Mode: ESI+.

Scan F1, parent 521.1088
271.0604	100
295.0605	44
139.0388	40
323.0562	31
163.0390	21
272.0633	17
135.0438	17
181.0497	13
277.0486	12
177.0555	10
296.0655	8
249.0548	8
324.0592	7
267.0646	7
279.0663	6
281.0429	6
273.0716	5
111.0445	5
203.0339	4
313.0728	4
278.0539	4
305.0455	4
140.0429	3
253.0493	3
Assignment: Likely formula C27H20O11 ([M+H]+, ion C27H21O11+). Estimated probability 0.97. Retention time: 4.3 min.
Peak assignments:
- 295.0605: C17H11O5+
- 271.0604: C15H11O5+
- 267.0646: C16H11O4+
- 249.0548: C16H9O3+
- 203.0339: C11H7O4+
- 181.0497: C9H9O4+
- 177.0555: C10H9O3+
- 163.0390: C9H7O3+
- 139.0388: C7H7O3+
- 135.0438: C8H7O2+
- 111.0445: C6H7O2+

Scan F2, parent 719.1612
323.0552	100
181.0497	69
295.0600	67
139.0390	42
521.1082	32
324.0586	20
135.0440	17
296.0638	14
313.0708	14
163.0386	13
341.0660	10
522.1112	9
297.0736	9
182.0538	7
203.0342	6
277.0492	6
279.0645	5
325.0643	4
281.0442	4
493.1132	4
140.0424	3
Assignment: Neutral formula C36H30O16 ([M+H]+); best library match Salvianolic acid B, SMILES O=C(C=Cc1ccc(O)c2c1C(C(=O)OC(Cc1ccc(O)c(O)c1)C(=O)O)C(c1ccc(O)c(O)c1)O2)OC(Cc1ccc(O)c(O)c1)C(=O)O. (Phenylpropanoids and polyketides > 2-arylbenzofuran flavonoids). Retention time: 4.3 min.
Peak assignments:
- 521.1082: C27H21O11+
- 493.1132: C26H21O10+
- 341.0660: C18H13O7+
- 323.0552: C18H11O6+
- 313.0708: C17H13O6+
- 295.0600: C17H11O5+
- 281.0442: C16H9O5+
- 279.0645: C17H11O4+
- 277.0492: C17H9O4+
- 203.0342: C11H7O4+
- 181.0497: C9H9O4+
- 163.0386: C9H7O3+ caffeoyl acylium
- 139.0390: C7H7O3+
- 135.0440: C8H7O2+

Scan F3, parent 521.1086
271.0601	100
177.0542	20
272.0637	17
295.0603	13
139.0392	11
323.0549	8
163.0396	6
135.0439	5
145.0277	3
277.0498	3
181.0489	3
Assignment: Likely formula C27H20O11 ([M+H]+, ion C27H21O11+). Estimated probability 0.97. Retention time: 4.4 min.
Peak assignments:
- 323.0549: C18H11O6+
- 295.0603: C17H11O5+
- 271.0601: C15H11O5+
- 177.0542: C10H9O3+
- 163.0396: C9H7O3+
- 139.0392: C7H7O3+
- 135.0439: C8H7O2+

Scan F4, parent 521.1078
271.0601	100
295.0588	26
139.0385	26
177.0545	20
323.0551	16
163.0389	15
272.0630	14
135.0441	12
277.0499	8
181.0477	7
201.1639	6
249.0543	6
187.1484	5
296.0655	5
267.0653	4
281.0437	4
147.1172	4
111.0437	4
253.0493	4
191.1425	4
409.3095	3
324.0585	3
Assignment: Likely formula C27H20O11 ([M+H]+, ion C27H21O11+). Estimated probability 0.96. Retention time: 4.4 min.
Peak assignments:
- 323.0551: C18H11O6+
- 281.0437: C16H9O5+
- 277.0499: C17H9O4+
- 271.0601: C15H11O5+
- 267.0653: C16H11O4+
- 249.0543: C16H9O3+
- 177.0545: C10H9O3+
- 163.0389: C9H7O3+
- 139.0385: C7H7O3+
- 135.0441: C8H7O2+
- 111.0437: C6H7O2+

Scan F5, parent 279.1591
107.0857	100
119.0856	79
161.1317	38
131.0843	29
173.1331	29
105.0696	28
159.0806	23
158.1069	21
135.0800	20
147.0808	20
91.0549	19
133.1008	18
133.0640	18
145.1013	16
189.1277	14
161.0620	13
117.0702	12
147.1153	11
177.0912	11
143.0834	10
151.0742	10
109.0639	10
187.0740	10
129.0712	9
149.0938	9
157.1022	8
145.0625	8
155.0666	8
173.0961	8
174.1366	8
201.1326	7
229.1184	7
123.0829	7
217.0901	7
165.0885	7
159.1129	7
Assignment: Likely formula C16H22O4 ([M+H]+, ion C16H23O4+). Estimated probability 0.91. Retention time: 4.6 min.
Peak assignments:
- 189.1277: C13H17O+ loss of C3H6O3
- 177.0912: C11H13O2+
- 173.1331: C13H17+
- 173.0961: C12H13O+
- 161.1317: C12H17+
- 159.0806: C11H11O+
- 157.1022: C12H13+
- 147.0808: C10H11O+
- 145.1013: C11H13+
- 135.0800: C9H11O+
- 133.1008: C10H13+
- 133.0640: C9H9O+
- 119.0856: C9H11+
- 117.0702: C9H9+
- 109.0639: C7H9O+
- 107.0857: C8H11+
- 105.0696: C8H9+
- 91.0549: C7H7+

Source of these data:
Source given for the study: food metagenome
MS platform: maXis
Run details: setting: food; extract: ethanol; method: C18 RP-UHPLC, positive mode, Bruker maXis Impact; food type: Lavendar; material: lavender
Data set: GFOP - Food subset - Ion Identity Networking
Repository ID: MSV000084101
